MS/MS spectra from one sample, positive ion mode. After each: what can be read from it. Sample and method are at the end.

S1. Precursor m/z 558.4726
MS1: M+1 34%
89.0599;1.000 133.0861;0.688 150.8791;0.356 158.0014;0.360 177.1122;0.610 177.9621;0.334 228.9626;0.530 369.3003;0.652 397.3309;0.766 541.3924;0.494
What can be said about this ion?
Assigned ions: 397.3309 C24H45O4+, 369.3003 C22H41O4+. Ion C32H64NO6+, likely [M+NH4]+ of C32H60O6; structure open. Class: Glycerolipids. Retention 15.7 min. Energy setting: 23.
Possible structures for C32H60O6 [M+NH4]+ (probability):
- 0.09 2,2-bis(octanoyloxymethyl)butyl decanoate, CCCCCCCCCC(=O)OCC(CC)(COC(=O)CCCCCCC)COC(=O)CCCCCCC
- 0.91 something else

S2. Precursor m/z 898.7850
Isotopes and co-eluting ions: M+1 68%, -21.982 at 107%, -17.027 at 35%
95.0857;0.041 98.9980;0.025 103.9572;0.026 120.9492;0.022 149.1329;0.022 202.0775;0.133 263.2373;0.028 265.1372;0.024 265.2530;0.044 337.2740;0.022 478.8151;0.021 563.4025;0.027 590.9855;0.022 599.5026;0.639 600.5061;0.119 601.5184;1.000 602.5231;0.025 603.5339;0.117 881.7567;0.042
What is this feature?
Main product ions: 601.5184 C39H69O4+, 599.5026 C39H67O4+. Ion C57H104NO6+, likely [M+NH4]+ of C57H100O6; structure open. Class: Glycerolipids. Retention 15.8 min. Energy setting: 23.

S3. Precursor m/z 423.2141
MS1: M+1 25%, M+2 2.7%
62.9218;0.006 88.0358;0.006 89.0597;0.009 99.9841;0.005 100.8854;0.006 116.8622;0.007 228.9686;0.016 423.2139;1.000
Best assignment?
Unknown. Retention 16.0 min. Energy setting: 23.

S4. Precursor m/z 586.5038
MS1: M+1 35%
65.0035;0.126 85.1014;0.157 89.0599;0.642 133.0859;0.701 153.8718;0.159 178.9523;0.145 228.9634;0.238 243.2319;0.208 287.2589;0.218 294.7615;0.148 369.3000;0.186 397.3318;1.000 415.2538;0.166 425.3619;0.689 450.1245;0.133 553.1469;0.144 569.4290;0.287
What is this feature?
Fragment formulas: 425.3619 C26H49O4+, 397.3318 C24H45O4+, 287.2589 C17H35O3+. Best ion formula, uncertain: C34H68NO6+. Retention 16.1 min. Energy setting: 23.

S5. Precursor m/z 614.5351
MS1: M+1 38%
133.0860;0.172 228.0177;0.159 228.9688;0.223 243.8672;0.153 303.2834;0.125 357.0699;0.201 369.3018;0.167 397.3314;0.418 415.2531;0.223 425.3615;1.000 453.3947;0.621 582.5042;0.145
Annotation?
Assigned ions: 453.3947 C28H53O4+, 425.3615 C26H49O4+, 397.3314 C24H45O4+. Best ion formula, uncertain: C36H72NO6+. Retention 16.1 min. Energy setting: 23.

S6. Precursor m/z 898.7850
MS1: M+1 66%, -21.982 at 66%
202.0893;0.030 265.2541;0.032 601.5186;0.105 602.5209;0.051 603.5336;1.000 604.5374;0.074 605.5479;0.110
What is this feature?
Main product ions: 603.5336 C39H71O4+, 601.5186 C39H69O4+. Ion C57H104NO6+, likely [M+NH4]+ of C57H100O6; structure open. Class: Glycerolipids. Retention 16.3 min. Energy setting: 23.

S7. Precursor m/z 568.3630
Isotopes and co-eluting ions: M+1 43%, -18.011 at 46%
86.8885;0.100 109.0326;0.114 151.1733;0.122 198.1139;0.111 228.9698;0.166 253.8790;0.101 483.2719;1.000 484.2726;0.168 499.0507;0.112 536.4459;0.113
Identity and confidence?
Not annotated. Retention 16.6 min. Energy setting: 23.

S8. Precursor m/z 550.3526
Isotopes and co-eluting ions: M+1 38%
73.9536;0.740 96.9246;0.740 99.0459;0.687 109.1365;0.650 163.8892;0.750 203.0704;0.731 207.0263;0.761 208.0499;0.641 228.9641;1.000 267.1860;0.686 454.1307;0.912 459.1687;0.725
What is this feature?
Not annotated. Retention 17.6 min. Energy setting: 23.

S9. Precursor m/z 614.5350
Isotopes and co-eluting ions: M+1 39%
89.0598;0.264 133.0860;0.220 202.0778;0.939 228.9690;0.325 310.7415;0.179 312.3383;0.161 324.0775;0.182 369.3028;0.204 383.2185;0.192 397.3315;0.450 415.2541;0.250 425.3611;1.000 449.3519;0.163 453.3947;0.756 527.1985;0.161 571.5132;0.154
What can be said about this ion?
Best ion formula, uncertain: C36H72NO6+. Retention 17.8 min. Energy setting: 23.

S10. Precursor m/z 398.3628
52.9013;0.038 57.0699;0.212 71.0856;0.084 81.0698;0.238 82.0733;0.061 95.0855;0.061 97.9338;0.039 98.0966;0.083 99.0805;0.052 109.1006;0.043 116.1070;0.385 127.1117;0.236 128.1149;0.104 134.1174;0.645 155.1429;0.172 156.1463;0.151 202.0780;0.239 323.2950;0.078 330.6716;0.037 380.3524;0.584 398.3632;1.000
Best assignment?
Assigned ions: 380.3524 C24H46NO2+, 134.1174 C6H16NO2+, 116.1070 C6H14NO+. Ion C24H48NO3+, likely [M+H]+ of C24H47NO3; structure open. Class: Fatty Acyls. Retention 19.9 min. Energy setting: 23.

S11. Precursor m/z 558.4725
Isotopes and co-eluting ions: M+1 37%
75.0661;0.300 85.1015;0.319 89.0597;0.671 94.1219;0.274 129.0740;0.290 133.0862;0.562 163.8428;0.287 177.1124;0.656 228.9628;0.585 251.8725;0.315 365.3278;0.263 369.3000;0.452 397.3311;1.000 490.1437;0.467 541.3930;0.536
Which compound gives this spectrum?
Peaks explained: 397.3311 C24H45O4+, 369.3000 C22H41O4+, 85.1015 C6H13+. Composition C32H64NO6+; not identified further. Class: Glycerolipids. Retention 20.0 min. Energy setting: 23.

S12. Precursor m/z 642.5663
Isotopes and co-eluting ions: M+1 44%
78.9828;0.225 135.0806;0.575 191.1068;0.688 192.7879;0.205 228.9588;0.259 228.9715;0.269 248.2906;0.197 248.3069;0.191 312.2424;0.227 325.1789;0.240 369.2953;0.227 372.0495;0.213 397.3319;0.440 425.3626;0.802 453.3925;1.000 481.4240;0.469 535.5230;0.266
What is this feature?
Fragments: 453.3925 C28H53O4+, 425.3626 C26H49O4+, 191.1068 C12H15O2+. Best ion formula, uncertain: C38H76NO6+. Retention 20.4 min. Energy setting: 23.

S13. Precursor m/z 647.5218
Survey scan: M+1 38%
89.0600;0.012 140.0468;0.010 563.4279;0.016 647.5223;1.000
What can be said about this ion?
Best ion formula, uncertain: C38H72NaO6+. Retention 20.6 min. Energy setting: 23.

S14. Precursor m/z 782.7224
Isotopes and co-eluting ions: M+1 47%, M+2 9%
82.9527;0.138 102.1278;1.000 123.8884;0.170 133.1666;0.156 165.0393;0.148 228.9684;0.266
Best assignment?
Composition C48H96NO6+; not identified further. Retention 20.7 min. Energy setting: 23.

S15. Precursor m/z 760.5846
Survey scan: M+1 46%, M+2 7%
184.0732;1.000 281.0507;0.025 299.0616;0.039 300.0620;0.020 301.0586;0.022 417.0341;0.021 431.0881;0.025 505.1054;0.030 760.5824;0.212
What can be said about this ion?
Lipid: PC 34:1 (C42H82NO8P, [M+H]+). Retention 21.9 min. Energy setting: 23.

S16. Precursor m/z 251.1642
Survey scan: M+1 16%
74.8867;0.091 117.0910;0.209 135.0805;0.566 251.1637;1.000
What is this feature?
Fragment formulas: 135.0805 C9H11O+, 117.0910 C6H13O2+. Composition C15H23O3+; not identified further. Retention 22.2 min. Energy setting: 23.

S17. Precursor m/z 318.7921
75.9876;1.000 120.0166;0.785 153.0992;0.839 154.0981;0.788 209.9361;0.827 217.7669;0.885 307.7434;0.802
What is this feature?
Unassigned. Retention 23.7 min. Energy setting: 23.

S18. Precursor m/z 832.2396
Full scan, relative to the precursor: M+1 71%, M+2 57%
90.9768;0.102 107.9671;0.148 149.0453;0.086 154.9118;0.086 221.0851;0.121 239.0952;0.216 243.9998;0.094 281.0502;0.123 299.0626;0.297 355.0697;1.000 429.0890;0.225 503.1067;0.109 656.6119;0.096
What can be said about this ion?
Not annotated. Retention 24.3 min. Energy setting: 23.

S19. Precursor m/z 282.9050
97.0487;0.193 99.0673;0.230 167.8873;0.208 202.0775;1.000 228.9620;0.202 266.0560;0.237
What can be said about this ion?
Unassigned. Retention 25.1 min. Energy setting: 23.

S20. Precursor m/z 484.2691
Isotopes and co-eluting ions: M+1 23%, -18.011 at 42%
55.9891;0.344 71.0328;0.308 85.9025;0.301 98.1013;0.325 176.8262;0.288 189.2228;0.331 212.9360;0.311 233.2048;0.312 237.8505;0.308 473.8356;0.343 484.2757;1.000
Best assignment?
Not annotated. Retention 26.0 min. Energy setting: 23.

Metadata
Organism: Homo sapiens
Instrument: Thermo Orbitrap Exploris 240
Study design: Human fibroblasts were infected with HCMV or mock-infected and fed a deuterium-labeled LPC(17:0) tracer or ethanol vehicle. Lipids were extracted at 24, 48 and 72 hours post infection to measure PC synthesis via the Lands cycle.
Sample: treatment: HCMV infection (TB40/E-GFP); strain: HFF-hTERT fibroblasts; time: 24 hours post infection; material: cultured fibroblast cells
Study: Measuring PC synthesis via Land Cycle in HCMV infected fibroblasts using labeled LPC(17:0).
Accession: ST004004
